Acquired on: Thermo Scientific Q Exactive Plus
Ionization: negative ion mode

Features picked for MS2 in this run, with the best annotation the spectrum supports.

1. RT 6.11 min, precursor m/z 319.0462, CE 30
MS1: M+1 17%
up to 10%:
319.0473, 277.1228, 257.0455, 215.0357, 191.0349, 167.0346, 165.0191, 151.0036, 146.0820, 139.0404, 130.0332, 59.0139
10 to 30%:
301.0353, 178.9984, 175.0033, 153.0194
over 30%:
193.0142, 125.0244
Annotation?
The ion is C15H11O8-. Confidence 1.00.
Annotated peaks: 319.0473 C15H11O8- (precursor); 301.0353 C15H9O7- loss of H2O; 257.0455 C14H9O5- loss of CH2O3; 215.0357 C12H7O4-; 193.0142 C9H5O5-; 191.0349 C10H7O4-; 167.0346 C8H7O4-; 165.0191 C8H5O4-; 153.0194 C7H5O4-; 139.0404 C7H7O3-; 125.0244 C6H5O3-; 59.0139 C2H3O2-

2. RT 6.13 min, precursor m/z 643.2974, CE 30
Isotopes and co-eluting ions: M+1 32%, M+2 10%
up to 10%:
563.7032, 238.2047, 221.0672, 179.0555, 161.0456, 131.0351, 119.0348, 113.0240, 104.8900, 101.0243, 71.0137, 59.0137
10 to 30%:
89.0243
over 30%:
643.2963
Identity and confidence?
Ion C31H47O14-, likely [M-H]- of C31H48O14; structure open. Confidence 0.84.
Annotated peaks: 643.2963 C31H47O14- (precursor); 221.0672 C8H13O7-; 179.0555 C6H11O6-; 161.0456 C6H9O5-; 131.0351 C5H7O4-; 119.0348 C4H7O4-; 113.0240 C5H5O3-; 101.0243 C4H5O3-; 89.0243 C3H5O3-; 71.0137 C3H3O2-; 59.0137 C2H3O2-

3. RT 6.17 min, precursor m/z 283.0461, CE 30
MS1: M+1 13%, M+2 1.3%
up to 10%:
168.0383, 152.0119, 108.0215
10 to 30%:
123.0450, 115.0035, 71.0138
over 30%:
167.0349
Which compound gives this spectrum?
Ion C12H11O8-, likely [M-H]- of C12H12O8; structure open. Likely class: Benzene and substituted derivatives. Confidence 1.00.
Annotated peaks: 167.0349 C8H7O4-; 123.0450 C7H7O2-; 115.0035 C4H3O4-; 71.0138 C3H3O2-
Structure candidates for C12H12O8 [M-H]-, most likely first: COc1cc(C(=O)OC(CC(=O)O)C(=O)O)ccc1O (in silico): 0.21; other: 0.79

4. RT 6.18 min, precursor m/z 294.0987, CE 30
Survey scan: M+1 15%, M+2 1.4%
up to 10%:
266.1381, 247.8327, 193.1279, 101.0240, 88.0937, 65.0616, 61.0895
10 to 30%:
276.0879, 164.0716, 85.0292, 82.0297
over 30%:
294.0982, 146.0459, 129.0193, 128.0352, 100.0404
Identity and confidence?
Ion C14H16NO6-, likely [M-H]- of C14H17NO6; structure open. Confidence 0.98.
Annotated peaks: 294.0982 C14H16NO6- (precursor); 276.0879 C14H14NO5- loss of H2O; 164.0716 C9H10NO2-; 146.0459 C5H8NO4-; 129.0193 C5H5O4-; 128.0352 C5H6NO3-; 101.0240 C4H5O3-; 100.0404 C4H6NO2-; 85.0292 C4H5O2-; 82.0297 C4H4NO-

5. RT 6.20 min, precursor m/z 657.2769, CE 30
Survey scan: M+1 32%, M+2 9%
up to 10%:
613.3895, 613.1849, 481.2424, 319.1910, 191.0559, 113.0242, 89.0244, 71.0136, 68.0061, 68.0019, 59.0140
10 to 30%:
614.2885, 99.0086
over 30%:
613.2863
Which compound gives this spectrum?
Ion C31H45O15-, likely [M-H]- of C31H46O15; structure open. Confidence 0.97.
Annotated peaks: 613.2863 C30H45O13- loss of CO2; 113.0242 C5H5O3-; 99.0086 C4H3O3-; 89.0244 C3H5O3-

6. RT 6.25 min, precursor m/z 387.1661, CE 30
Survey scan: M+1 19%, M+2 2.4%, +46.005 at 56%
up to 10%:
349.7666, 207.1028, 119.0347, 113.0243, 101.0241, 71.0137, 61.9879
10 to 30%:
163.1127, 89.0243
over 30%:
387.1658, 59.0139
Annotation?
Ion C18H27O9-, likely [M-H]- of C18H28O9; structure open. Confidence 0.99.
Annotated peaks: 387.1658 C18H27O9- (precursor); 207.1028 C12H15O3-; 163.1127 C11H15O-; 119.0347 C4H7O4-; 113.0243 C5H5O3-; 101.0241 C4H5O3-; 89.0243 C3H5O3-; 71.0137 C3H3O2-; 59.0139 C2H3O2-
Structure candidates for C18H28O9 [M-H]-, most likely first: 12:4+3O fatty acyl hexoside, O=C(O)CC1CCC(=O)C1CC=CCCOC1OC(CO)C(O)C(O)C1O: 0.30; CC=CC(CC1C(=O)CCC1CC(=O)O)OC1OC(CO)C(O)C(O)C1O: 0.07; beta-Glucopyranosyl-11-hydroxyjasmonic acid, CC(C=CCC1C(=O)CCC1CC(=O)O)OC1OC(CO)C(O)C(O)C1O: 0.05; O=C(O)CC1CCC(=O)C1CC=CCCOC1C(CO)OC(O)C(O)C1O: 0.04; CCC=CCC1C(=O)CC(OC2OC(CO)C(O)C(O)C2O)C1CC(=O)O: 0.04; other: 0.50

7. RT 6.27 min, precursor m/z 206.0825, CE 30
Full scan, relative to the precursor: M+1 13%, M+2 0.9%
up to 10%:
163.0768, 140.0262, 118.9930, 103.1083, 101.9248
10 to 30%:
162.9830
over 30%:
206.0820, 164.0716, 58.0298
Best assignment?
Ion C11H12NO3-, likely [M-H]- of C11H13NO3; structure open. Confidence 1.00.
Annotated peaks: 206.0820 C11H12NO3- (precursor); 164.0716 C9H10NO2- loss of C2H2O; 163.0768 C10H11O2- loss of HNCO; 58.0298 C2H4NO-
Structure candidates for C11H13NO3 [M-H]-, most likely first: 3-acetamido-3-phenylpropanoic acid, CC(=O)NC(CC(=O)O)c1ccccc1: 0.19; N-acetylphenylalanine, CC(=O)NC(Cc1ccccc1)C(=O)O: 0.07; other: 0.74

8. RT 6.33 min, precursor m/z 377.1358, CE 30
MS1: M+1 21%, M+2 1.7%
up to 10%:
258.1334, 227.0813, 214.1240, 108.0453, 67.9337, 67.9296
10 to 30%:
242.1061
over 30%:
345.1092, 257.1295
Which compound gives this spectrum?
Ion formula probably C18H21N2O7-. Confidence 0.66.
Annotated peaks: 345.1092 C17H17N2O6- loss of CH4O; 257.1295 C15H17N2O2-; 242.1061 C14H14N2O2-•

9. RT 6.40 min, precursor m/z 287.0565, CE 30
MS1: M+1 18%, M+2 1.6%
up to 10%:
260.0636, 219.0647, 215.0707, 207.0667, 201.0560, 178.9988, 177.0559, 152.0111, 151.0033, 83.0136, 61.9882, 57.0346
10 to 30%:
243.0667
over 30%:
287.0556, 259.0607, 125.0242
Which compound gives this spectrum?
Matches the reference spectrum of Dihydrokaempferol. Formula C15H12O6, ion [M-H]-, structure O=C1c2c(O)cc(O)cc2OC(c2ccc(O)cc2)C1O. Ambiguous: Maesopsin (O=C1c2c(O)cc(O)cc2OC1(O)Cc1ccc(O)cc1) fits too.
Annotated peaks: 287.0556 C15H11O6- (precursor); 259.0607 C14H11O5- loss of CO; 243.0667 C14H11O4- loss of CO2; 215.0707 C13H11O3- loss of C2O3; 201.0560 C12H9O3- loss of C3H2O3; 125.0242 C6H5O3-; 83.0136 C4H3O2-; 57.0346 C3H5O-

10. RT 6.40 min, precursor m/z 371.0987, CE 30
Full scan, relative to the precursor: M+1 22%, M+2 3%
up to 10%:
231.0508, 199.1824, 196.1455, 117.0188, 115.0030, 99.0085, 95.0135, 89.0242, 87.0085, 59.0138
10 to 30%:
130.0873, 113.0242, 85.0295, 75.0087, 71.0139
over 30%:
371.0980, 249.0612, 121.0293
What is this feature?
Putatively 6-(3-benzoyloxy-2-hydroxypropoxy)-3,4,5-trihydroxyoxane-2-carboxylic acid (C16H20O10, [M-H]-): O=C(OCC(O)COC1OC(C(=O)O)C(O)C(O)C1O)c1ccccc1 No standard was run, so an isomer is possible.
Annotated peaks: 371.0980 C16H19O10- (precursor); 249.0612 C9H13O8-; 231.0508 C9H11O7-; 121.0293 C7H5O2-; 117.0188 C4H5O4-; 115.0030 C4H3O4-; 113.0242 C5H5O3-; 99.0085 C4H3O3-; 95.0135 C5H3O2-; 89.0242 C3H5O3-; 87.0085 C3H3O3-; 85.0295 C4H5O2-; 75.0087 C2H3O3-; 71.0139 C3H3O2-; 59.0138 C2H3O2-

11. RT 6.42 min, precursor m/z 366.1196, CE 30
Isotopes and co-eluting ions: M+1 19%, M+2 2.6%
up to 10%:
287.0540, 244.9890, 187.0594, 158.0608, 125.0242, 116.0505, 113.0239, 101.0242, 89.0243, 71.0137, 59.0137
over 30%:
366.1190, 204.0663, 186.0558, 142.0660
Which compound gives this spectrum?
Ion C17H20NO8-, likely [M-H]- of C17H21NO8; structure open. Confidence 0.99.
Annotated peaks: 366.1190 C17H20NO8- (precursor); 204.0663 C11H10NO3-; 186.0558 C11H8NO2-; 158.0608 C10H8NO-; 142.0660 C10H8N-; 125.0242 C6H5O3-; 116.0505 C8H6N-; 113.0239 C5H5O3-; 101.0242 C4H5O3-; 89.0243 C3H5O3-; 71.0137 C3H3O2-; 59.0137 C2H3O2-
Structure candidates for C17H21NO8 [M-H]-, most likely first: O=C(O)C(Cc1c[nH]c2ccccc12)OC1OC(CO)C(O)C(O)C1O (in silico): 0.22; O=C(OC1OC(CO)C(O)C(O)C1O)C(O)Cc1cc2ccccc2[nH]1: 0.05; other: 0.73

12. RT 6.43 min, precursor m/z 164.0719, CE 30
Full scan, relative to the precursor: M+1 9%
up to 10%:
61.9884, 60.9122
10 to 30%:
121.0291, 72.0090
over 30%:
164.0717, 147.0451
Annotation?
The ion is C9H10NO2-. May be an in-source fragment. Confidence 1.00.
Annotated peaks: 164.0717 C9H10NO2- (precursor); 147.0451 C9H7O2- loss of NH3; 121.0291 C7H5O2- loss of C2H5N; 72.0090 C2H2NO2- loss of C7H8

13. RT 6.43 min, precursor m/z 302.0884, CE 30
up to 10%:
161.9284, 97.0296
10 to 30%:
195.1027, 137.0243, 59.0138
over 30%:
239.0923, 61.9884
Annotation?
Ion formula probably C12H16NO8-. Confidence 0.68.
Annotated peaks: 195.1027 C11H15O3-; 137.0243 C7H5O3-; 97.0296 C5H5O2-; 59.0138 C2H3O2-

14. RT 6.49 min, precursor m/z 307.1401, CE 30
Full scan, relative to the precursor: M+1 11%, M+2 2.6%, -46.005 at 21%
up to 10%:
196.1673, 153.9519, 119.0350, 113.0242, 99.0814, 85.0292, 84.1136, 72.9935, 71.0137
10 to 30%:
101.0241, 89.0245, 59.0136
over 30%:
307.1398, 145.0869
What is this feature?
The ion is C13H23O8-. Confidence 1.00.
Annotated peaks: 307.1398 C13H23O8- (precursor); 145.0869 C7H13O3-; 119.0350 C4H7O4-; 113.0242 C5H5O3-; 101.0241 C4H5O3-; 99.0814 C6H11O-; 89.0245 C3H5O3-; 85.0292 C4H5O2-; 72.9935 C2HO3-; 71.0137 C3H3O2-; 59.0136 C2H3O2-

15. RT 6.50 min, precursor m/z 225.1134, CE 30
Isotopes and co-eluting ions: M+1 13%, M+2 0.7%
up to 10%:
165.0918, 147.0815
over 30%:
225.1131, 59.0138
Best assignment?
The ion is C12H17O4-. Confidence 1.00.
Annotated peaks: 225.1131 C12H17O4- (precursor); 165.0918 C10H13O2- loss of C2H4O2; 59.0138 C2H3O2-

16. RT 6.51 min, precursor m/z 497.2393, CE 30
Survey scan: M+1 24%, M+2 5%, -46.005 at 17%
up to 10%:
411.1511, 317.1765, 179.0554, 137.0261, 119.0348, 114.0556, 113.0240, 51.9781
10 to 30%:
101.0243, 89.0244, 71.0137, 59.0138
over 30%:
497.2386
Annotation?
The ion is C25H37O10-. Confidence 0.99.
Annotated peaks: 497.2386 C25H37O10- (precursor); 317.1765 C19H25O4-; 179.0554 C6H11O6-; 119.0348 C4H7O4-; 113.0240 C5H5O3-; 101.0243 C4H5O3-; 89.0244 C3H5O3-; 71.0137 C3H3O2-; 59.0138 C2H3O2-

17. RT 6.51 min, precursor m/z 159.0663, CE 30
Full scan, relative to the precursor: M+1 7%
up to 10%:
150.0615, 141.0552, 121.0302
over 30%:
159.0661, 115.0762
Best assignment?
The ion is C7H11O4-. Confidence 0.98.
Annotated peaks: 159.0661 C7H11O4- (precursor); 141.0552 C7H9O3- loss of H2O; 115.0762 C6H11O2- loss of CO2

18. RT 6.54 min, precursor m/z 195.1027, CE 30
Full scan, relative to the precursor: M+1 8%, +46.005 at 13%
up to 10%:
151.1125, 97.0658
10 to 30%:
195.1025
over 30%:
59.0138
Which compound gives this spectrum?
Ion C11H15O3-, likely [M-H]- of C11H16O3; structure open. Confidence 0.97.
Annotated peaks: 195.1025 C11H15O3- (precursor); 59.0138 C2H3O2-
Structure candidates for C11H16O3 [M-H]-, most likely first: 2-[2-[(Z)-but-2-enyl]-3-oxocyclopentyl]acetic acid, CC=CCC1C(=O)CCC1CC(=O)O: 0.16; 3-Oxo-2(R)-(2Z)2-penten-1(R)-yl-cyclopentaneacetic acid, CC=CCC1CC(=O)CC1CC(=O)O: 0.13; other: 0.71

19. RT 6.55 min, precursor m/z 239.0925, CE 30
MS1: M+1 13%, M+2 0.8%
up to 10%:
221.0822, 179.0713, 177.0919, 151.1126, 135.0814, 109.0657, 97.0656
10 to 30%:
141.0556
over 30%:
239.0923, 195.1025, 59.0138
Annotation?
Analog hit: 12-hydroxyjasmonic acid | O=C(O)CC1CCC(=O)C1CC=CCCO | [M-H]- | delta +13.9793 | +O -H2. Likely C12H16O5, observed as [M-H]-. The link is tentative.
Annotated peaks: 239.0923 C12H15O5- (precursor); 221.0822 C12H13O4- loss of H2O; 195.1025 C11H15O3- loss of CO2; 179.0713 C10H11O3- loss of C2H4O2; 177.0919 C11H13O2- loss of CH2O3; 151.1126 C10H15O- loss of C2O4; 135.0814 C9H11O-; 97.0656 C6H9O-; 59.0138 C2H3O2-

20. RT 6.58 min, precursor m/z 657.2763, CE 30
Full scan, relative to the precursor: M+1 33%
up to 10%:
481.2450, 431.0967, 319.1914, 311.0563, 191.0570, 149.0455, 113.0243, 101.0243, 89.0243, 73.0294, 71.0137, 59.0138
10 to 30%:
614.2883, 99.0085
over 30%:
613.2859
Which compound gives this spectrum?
Ion C31H45O15-, likely [M-H]- of C31H46O15; structure open. Confidence 0.97.
Annotated peaks: 613.2859 C30H45O13- loss of CO2; 191.0570 C7H11O6-; 113.0243 C5H5O3-; 99.0085 C4H3O3-; 89.0243 C3H5O3-
